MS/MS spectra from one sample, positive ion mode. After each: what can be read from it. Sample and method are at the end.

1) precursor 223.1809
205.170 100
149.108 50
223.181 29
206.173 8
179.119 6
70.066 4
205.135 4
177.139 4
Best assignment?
Ion C13H23N2O+, likely [M+H]+ of C13H22N2O; structure open. (p = 0.75). RT 2.5 min.
Peaks:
  223.181 = C13H23N2O+ (precursor)
  205.170 = C13H21N2+ loss of H2O
  179.119 = C10H15N2O+ loss of C3H8
  177.139 = C11H17N2+ loss of C2H6O
  149.108 = C9H13N2+ loss of C4H10O

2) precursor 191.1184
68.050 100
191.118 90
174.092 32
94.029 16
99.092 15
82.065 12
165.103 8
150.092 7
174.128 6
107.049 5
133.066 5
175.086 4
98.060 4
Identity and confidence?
Ion formula C11H15N2O+; adduct and structure open. (p = 0.97). RT 2.5 min.
Peaks:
  191.118 = C11H15N2O+ (precursor)
  174.092 = C11H12NO+ loss of NH3
  165.103 = C9H13N2O+ loss of C2H2
  150.092 = C9H12NO+ loss of C2H3N
  133.066 = C9H9O+ loss of C2H6N2
  107.049 = C7H7O+ loss of C4H8N2
  99.092 = C5H11N2+ loss of C6H4O
  98.060 = C5H8NO+ loss of C6H7N
  94.029 = C5H4NO+ loss of C6H11N
  82.065 = C5H8N+ loss of C6H7NO
  68.050 = C4H6N+ loss of C7H9NO

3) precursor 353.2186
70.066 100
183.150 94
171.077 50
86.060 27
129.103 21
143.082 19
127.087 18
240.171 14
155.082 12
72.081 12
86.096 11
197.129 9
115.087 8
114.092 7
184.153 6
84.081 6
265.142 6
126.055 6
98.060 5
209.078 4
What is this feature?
Ion C17H29N4O4+, likely [M+H]+ of C17H28N4O4; structure open. Likely class: Carboxylic acids and derivatives. (p = 0.99). RT 2.5 min.
Peaks:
  240.171 = C12H22N3O2+ loss of C5H7NO2
  197.129 = C10H17N2O2+ loss of C7H12N2O2
  183.150 = C10H19N2O+ loss of C7H10N2O3
  171.077 = C7H11N2O3+ loss of C10H18N2O
  155.082 = C7H11N2O2+ loss of C10H18N2O2
  143.082 = C6H11N2O2+
  129.103 = C6H13N2O+
  127.087 = C6H11N2O+
  126.055 = C6H8NO2+
  115.087 = C5H11N2O+
  114.092 = C6H12NO+
  98.060 = C5H8NO+
  86.096 = C5H12N+
  86.060 = C4H8NO+
  84.081 = C5H10N+
  72.081 = C4H10N+
  70.066 = C4H8N+

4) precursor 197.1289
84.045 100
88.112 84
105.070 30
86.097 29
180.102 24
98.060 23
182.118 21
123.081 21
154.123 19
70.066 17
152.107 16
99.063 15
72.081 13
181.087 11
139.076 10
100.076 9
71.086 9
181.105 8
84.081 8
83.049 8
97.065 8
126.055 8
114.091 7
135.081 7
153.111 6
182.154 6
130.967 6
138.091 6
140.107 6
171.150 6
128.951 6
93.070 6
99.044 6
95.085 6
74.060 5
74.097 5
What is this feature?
Best ion formula, uncertain: C10H17N2O2+. (p = 0.88). RT 2.5 min.
Peaks:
  180.102 = C10H14NO2+ loss of NH3
  154.123 = C9H16NO+ loss of HNCO
  152.107 = C9H14NO+ loss of CH3NO
  140.107 = C8H14NO+ loss of C2H3NO
  139.076 = C8H11O2+ loss of C2H6N2
  138.091 = C8H12NO+ loss of C2H5NO
  135.081 = C9H11O+ loss of CH6N2O
  126.055 = C6H8NO2+ loss of C4H9N
  123.081 = C8H11O+ loss of C2H6N2O
  114.091 = C6H12NO+ loss of C4H5NO
  105.070 = C8H9+ loss of C2H8N2O2
  100.076 = C5H10NO+ loss of C5H7NO
  99.044 = C5H7O2+ loss of C5H10N2
  98.060 = C5H8NO+ loss of C5H9NO
  97.065 = C6H9O+ loss of C4H8N2O
  95.085 = C7H11+ loss of C3H6N2O2
  93.070 = C7H9+ loss of C3H8N2O2
  88.112 = C5H14N+ loss of C5H3NO2
  86.097 = C5H12N+ loss of C5H5NO2
  84.081 = C5H10N+ loss of C5H7NO2
  84.045 = C4H6NO+ loss of C6H11NO
  83.049 = C5H7O+ loss of C5H10N2O
  74.097 = C4H12N+ loss of C6H5NO2
  74.060 = C3H8NO+ loss of C7H9NO
  72.081 = C4H10N+ loss of C6H7NO2
  71.086 = C5H11+ loss of C5H6N2O2
  70.066 = C4H8N+ loss of C6H9NO2

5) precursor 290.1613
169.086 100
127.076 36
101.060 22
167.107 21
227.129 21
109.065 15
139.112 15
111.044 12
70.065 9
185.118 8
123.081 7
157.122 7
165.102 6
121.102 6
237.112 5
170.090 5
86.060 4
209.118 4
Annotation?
Ion C13H24NO6+, likely [M+NH4]+ of C13H20O6; structure open. (p = 0.91). RT 2.3 min.
Peaks:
  237.112 = C13H17O4+ loss of 2 H2O + NH3
  227.129 = C12H19O4+ loss of CH5NO2
  209.118 = C12H17O3+ loss of CH7NO3
  185.118 = C10H17O3+ loss of C3H7NO3
  169.086 = C9H13O3+ loss of C4H11NO3
  167.107 = C10H15O2+ loss of C3H9NO4
  157.122 = C9H17O2+ loss of C4H7NO4
  139.112 = C9H15O+ loss of C4H9NO5
  127.076 = C7H11O2+ loss of C6H13NO4
  123.081 = C8H11O+ loss of C5H13NO5
  121.102 = C9H13+ loss of C4H11NO6
  111.044 = C6H7O2+ loss of C7H17NO4
  109.065 = C7H9O+ loss of C6H15NO5
  101.060 = C5H9O2+ loss of C8H15NO4
Structure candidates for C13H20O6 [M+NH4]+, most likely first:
  6,8-dioxotridecanedioic acid, O=C(O)CCCCC(=O)CC(=O)CCCCC(=O)O: 0.05
  CCC1CC(=O)OC(C)CC(=O)OC(C)CC(=O)O1: 0.03
  CC(C)(CC(=O)CC(=O)CC(C)(C)C(=O)O)C(=O)O (in silico): 0.03
  other: 0.89

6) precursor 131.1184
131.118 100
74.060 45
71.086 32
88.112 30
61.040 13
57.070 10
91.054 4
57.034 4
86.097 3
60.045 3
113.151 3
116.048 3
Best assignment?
Ion C6H15N2O+, likely [M+H]+ of C6H14N2O; structure open. Likely class: Organic carbonic acids and derivatives. (p = 0.97). RT 2.3 min.
Peaks:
  131.118 = C6H15N2O+ (precursor)
  88.112 = C5H14N+ loss of HNCO
  86.097 = C5H12N+ loss of CH3NO
  74.060 = C3H8NO+ loss of C3H7N
  71.086 = C5H11+ loss of CH4N2O
  60.045 = C2H6NO+ loss of C4H9N
  57.070 = C4H9+ loss of C2H6N2O
  57.034 = C3H5O+ loss of C3H10N2
Structure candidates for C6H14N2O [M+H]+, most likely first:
  pentylurea, CCCCCNC(N)=O: 0.21
  3-methylbutylurea, CC(C)CCNC(N)=O: 0.04
  other: 0.75

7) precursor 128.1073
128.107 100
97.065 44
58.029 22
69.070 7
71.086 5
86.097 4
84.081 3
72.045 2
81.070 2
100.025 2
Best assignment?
Ion formula C7H14NO+; adduct and structure open. (p = 1.00). RT 2.4 min.
Peaks:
  128.107 = C7H14NO+ (precursor)
  97.065 = C6H9O+ loss of CH5N
  86.097 = C5H12N+ loss of C2H2O
  84.081 = C5H10N+ loss of C2H4O
  81.070 = C6H9+ loss of CH5NO
  72.045 = C3H6NO+ loss of C4H8
  71.086 = C5H11+ loss of C2H3NO
  69.070 = C5H9+ loss of C2H5NO
  58.029 = C2H4NO+ loss of C5H10

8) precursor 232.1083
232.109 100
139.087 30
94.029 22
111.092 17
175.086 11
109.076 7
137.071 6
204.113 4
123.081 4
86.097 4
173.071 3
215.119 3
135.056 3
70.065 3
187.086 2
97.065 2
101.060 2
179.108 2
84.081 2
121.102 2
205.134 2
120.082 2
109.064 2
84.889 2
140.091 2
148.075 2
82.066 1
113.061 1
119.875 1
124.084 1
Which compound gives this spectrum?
Ion C12H14N3O2+, likely [M+H]+ of C12H13N3O2; structure open. (p = 0.96). RT 2.4 min.
Peaks:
  232.109 = C12H14N3O2+ (precursor)
  204.113 = C11H14N3O+ loss of CO
  175.086 = C10H11N2O+ loss of C2H3NO
  173.071 = C10H9N2O+ loss of C2H5NO
  139.087 = C7H11N2O+ loss of C5H3NO
  137.071 = C7H9N2O+ loss of C5H5NO
  135.056 = C7H7N2O+ loss of C5H7NO
  123.081 = C8H11O+ loss of C4H3N3O
  121.102 = C9H13+ loss of C3HN3O2
  120.082 = C8H10N+ loss of C4H4N2O2
  113.061 = C6H9O2+ loss of C6H5N3
  111.092 = C6H11N2+ loss of C6H3NO2
  109.076 = C6H9N2+ loss of C6H5NO2
  109.064 = C7H9O+ loss of C5H5N3O
  101.060 = C5H9O2+ loss of C7H5N3
  97.065 = C6H9O+ loss of C6H5N3O
  94.029 = C5H4NO+ loss of C7H10N2O
  84.081 = C5H10N+ loss of C7H4N2O2
  82.066 = C5H8N+ loss of C7H6N2O2
  70.065 = C4H8N+ loss of C8H6N2O2

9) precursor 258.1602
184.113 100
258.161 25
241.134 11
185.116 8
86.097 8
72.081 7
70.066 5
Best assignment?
Best ion formula, uncertain: C15H20N3O+. (p = 0.55). RT 2.5 min.
Peaks:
  258.161 = C15H20N3O+ (precursor)
  241.134 = C15H17N2O+ loss of NH3
  184.113 = C13H14N+ loss of C2H6N2O
  86.097 = C5H12N+ loss of C10H8N2O
  72.081 = C4H10N+ loss of C11H10N2O
  70.066 = C4H8N+ loss of C11H12N2O

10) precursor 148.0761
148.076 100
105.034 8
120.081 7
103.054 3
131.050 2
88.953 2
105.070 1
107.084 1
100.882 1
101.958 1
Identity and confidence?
Ion formula C9H10NO+; adduct and structure open. (p = 1.00). RT 2.5 min.
Peaks:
  148.076 = C9H10NO+ (precursor)
  131.050 = C9H7O+ loss of NH3
  120.081 = C8H10N+ loss of CO
  105.070 = C8H9+ loss of HNCO
  105.034 = C7H5O+ loss of C2H5N
  103.054 = C8H7+ loss of CH3NO

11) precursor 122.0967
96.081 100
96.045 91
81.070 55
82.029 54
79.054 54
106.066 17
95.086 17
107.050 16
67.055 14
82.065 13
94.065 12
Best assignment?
Ion formula C8H12N+; adduct and structure open. (p = 0.95). RT 2.3 min.
Peaks:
  106.066 = C7H8N+ loss of CH4
  96.081 = C6H10N+ loss of C2H2
  95.086 = C7H11+ loss of HCN
  94.065 = C6H8N+ loss of C2H4
  82.065 = C5H8N+ loss of C3H4
  81.070 = C6H9+ loss of C2H3N
  79.054 = C6H7+ loss of C2H5N
  67.055 = C5H7+ loss of C3H5N

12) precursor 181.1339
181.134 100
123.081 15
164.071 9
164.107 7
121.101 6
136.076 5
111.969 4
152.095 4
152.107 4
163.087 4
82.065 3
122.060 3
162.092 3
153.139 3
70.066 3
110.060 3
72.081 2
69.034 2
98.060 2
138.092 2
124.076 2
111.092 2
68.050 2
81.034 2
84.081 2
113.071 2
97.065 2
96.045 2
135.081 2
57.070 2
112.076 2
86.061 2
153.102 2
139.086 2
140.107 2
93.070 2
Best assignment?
Ion formula C10H17N2O+; adduct and structure open. (p = 0.99). RT 2.4 min.
Peaks:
  181.134 = C10H17N2O+ (precursor)
  164.107 = C10H14NO+ loss of NH3
  153.139 = C9H17N2+ loss of CO
  153.102 = C8H13N2O+ loss of C2H4
  152.107 = C9H14NO+ loss of CH3N
  152.095 = C8H12N2O+•
  140.107 = C8H14NO+ loss of C2H3N
  139.086 = C7H11N2O+ loss of C3H6
  138.092 = C8H12NO+ loss of C2H5N
  136.076 = C8H10NO+ loss of C2H7N
  135.081 = C9H11O+ loss of CH6N2
  124.076 = C7H10NO+ loss of C3H7N
  123.081 = C8H11O+ loss of C2H6N2
  122.060 = C7H8NO+ loss of C3H9N
  121.101 = C9H13+ loss of CH4N2O
  113.071 = C5H9N2O+ loss of C5H8
  112.076 = C6H10NO+ loss of C4H7N
  111.092 = C6H11N2+ loss of C4H6O
  110.060 = C6H8NO+ loss of C4H9N
  98.060 = C5H8NO+ loss of C5H9N
  97.065 = C6H9O+ loss of C4H8N2
  96.045 = C5H6NO+ loss of C5H11N
  93.070 = C7H9+ loss of C3H8N2O
  86.061 = C4H8NO+ loss of C6H9N
  84.081 = C5H10N+ loss of C5H7NO
  82.065 = C5H8N+ loss of C5H9NO
  81.034 = C5H5O+ loss of C5H12N2
  72.081 = C4H10N+ loss of C6H7NO
  70.066 = C4H8N+ loss of C6H9NO
  69.034 = C4H5O+ loss of C6H12N2
  68.050 = C4H6N+ loss of C6H11NO
  57.070 = C4H9+ loss of C6H8N2O

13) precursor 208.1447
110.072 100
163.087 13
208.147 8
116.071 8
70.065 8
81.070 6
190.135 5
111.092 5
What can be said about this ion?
Ion formula C11H18N3O+; adduct and structure open. (p = 1.00). RT 2.5 min.
Peaks:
  208.147 = C11H18N3O+ (precursor)
  190.135 = C11H16N3+ loss of H2O
  163.087 = C9H11N2O+ loss of C2H7N
  111.092 = C6H11N2+ loss of C5H7NO
  110.072 = C5H8N3+ loss of C6H10O
  81.070 = C6H9+ loss of C5H9N3O
  70.065 = C4H8N+ loss of C7H10N2O

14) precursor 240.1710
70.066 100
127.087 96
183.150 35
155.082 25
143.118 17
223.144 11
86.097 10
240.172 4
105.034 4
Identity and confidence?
Ion formula C12H22N3O2+; adduct and structure open. Likely class: Carboxylic acids and derivatives. (p = 0.99). RT 2.3 min.
Peaks:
  240.172 = C12H22N3O2+ (precursor)
  223.144 = C12H19N2O2+ loss of NH3
  183.150 = C10H19N2O+ loss of C2H3NO
  155.082 = C7H11N2O2+ loss of C5H11N
  143.118 = C7H15N2O+ loss of C5H7NO
  127.087 = C6H11N2O+ loss of C6H11NO
  105.034 = C7H5O+ loss of C5H17N3O
  86.097 = C5H12N+ loss of C7H10N2O2
  70.066 = C4H8N+ loss of C8H14N2O2

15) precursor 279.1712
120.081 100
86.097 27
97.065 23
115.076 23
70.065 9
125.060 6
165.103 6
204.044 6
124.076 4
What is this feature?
Ion C15H23N2O3+, likely [M+H]+ of C15H22N2O3; structure open. Likely class: Carboxylic acids and derivatives. (p = 0.94). RT 2.6 min.
Peaks:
  165.103 = C9H13N2O+ loss of C6H10O2
  125.060 = C7H9O2+ loss of C8H14N2O
  124.076 = C7H10NO+ loss of C8H13NO2
  120.081 = C8H10N+ loss of C7H13NO3
  115.076 = C6H11O2+ loss of C9H12N2O
  97.065 = C6H9O+ loss of C9H14N2O2
  86.097 = C5H12N+ loss of C10H11NO3
  70.065 = C4H8N+

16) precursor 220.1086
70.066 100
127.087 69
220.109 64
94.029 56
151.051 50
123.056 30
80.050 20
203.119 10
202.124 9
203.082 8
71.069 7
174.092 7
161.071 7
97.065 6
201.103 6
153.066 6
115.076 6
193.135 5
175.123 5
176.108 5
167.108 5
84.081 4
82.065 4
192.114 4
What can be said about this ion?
Ion C11H14N3O2+, likely [M+H]+ of C11H13N3O2; structure open. Likely class: Carboxylic acids and derivatives. (p = 0.85). RT 2.3 min.
Peaks:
  220.109 = C11H14N3O2+ (precursor)
  203.082 = C11H11N2O2+ loss of NH3
  192.114 = C10H14N3O+ loss of CO
  161.071 = C9H9N2O+ loss of C2H5NO
  153.066 = C7H9N2O2+ loss of C4H5N
  151.051 = C7H7N2O2+ loss of C4H7N
  127.087 = C6H11N2O+ loss of C5H3NO
  123.056 = C6H7N2O+ loss of C5H7NO
  115.076 = C6H11O2+ loss of C5H3N3
  97.065 = C6H9O+ loss of C5H5N3O
  94.029 = C5H4NO+ loss of C6H10N2O
  84.081 = C5H10N+ loss of C6H4N2O2
  82.065 = C5H8N+ loss of C6H6N2O2
  80.050 = C5H6N+ loss of C6H8N2O2
  70.066 = C4H8N+ loss of C7H6N2O2
Structure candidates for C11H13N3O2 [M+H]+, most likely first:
  O=C(c1ccc[nH]1)N1CC(=O)N(C2CC2)C1 (in silico): 0.13
  other: 0.87

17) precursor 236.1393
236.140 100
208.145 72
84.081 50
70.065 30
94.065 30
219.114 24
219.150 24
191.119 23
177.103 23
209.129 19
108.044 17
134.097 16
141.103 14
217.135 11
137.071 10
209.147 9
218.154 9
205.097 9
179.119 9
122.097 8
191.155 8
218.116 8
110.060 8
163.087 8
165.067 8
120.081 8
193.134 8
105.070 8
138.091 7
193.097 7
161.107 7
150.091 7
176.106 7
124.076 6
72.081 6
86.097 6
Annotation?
Best ion formula, uncertain: C12H18N3O2+. (p = 0.84). RT 2.4 min.
Peaks:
  236.140 = C12H18N3O2+ (precursor)
  219.114 = C12H15N2O2+ loss of NH3
  209.129 = C11H17N2O2+ loss of HCN
  208.145 = C11H18N3O+ loss of CO
  205.097 = C11H13N2O2+ loss of CH5N
  193.134 = C11H17N2O+ loss of HNCO
  193.097 = C10H13N2O2+ loss of C2H5N
  191.119 = C11H15N2O+ loss of CH3NO
  179.119 = C10H15N2O+ loss of C2H3NO
  177.103 = C10H13N2O+ loss of C2H5NO
  165.067 = C8H9N2O2+ loss of C4H9N
  163.087 = C9H11N2O+ loss of C3H7NO
  161.107 = C10H13N2+ loss of C2H5NO2
  150.091 = C9H12NO+ loss of C3H6N2O
  141.103 = C7H13N2O+ loss of C5H5NO
  138.091 = C8H12NO+ loss of C4H6N2O
  137.071 = C7H9N2O+ loss of C5H9NO
  134.097 = C9H12N+ loss of C3H6N2O2
  124.076 = C7H10NO+ loss of C5H8N2O
  122.097 = C8H12N+ loss of C4H6N2O2
  120.081 = C8H10N+ loss of C4H8N2O2
  110.060 = C6H8NO+ loss of C6H10N2O
  108.044 = C6H6NO+ loss of C6H12N2O
  105.070 = C8H9+ loss of C4H9N3O2
  94.065 = C6H8N+ loss of C6H10N2O2
  86.097 = C5H12N+ loss of C7H6N2O2
  84.081 = C5H10N+ loss of C7H8N2O2
  72.081 = C4H10N+ loss of C8H8N2O2
  70.065 = C4H8N+ loss of C8H10N2O2

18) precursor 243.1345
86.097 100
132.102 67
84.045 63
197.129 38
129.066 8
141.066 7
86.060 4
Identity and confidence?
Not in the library, but it fragments like Pyroglutamylvaline (CC(C)C(NC(=O)C1CCC(=O)N1)C(=O)O) offset by +14.0157 = +CH2. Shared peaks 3, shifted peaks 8. So [M+H]+ of C11H18N2O4. Reads as one more CH2 (methylated form or homolog). The formula is firmer than the structure. RT 2.3 min.
Peaks:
  197.129 = C10H17N2O2+ loss of CH2O2
  132.102 = C6H14NO2+ loss of C5H5NO2
  129.066 = C5H9N2O2+ loss of C6H10O2
  86.097 = C5H12N+ loss of C6H7NO4
  84.045 = C4H6NO+ loss of C7H13NO3

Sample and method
Source: Homo sapiens
Instrument: Q Exactive
Treatment: hydrogen peroxide bleaching
Method: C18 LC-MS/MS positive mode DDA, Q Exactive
Material: tooth crown (enamel and dentin)
Title: phase 3 300 human teeth samples
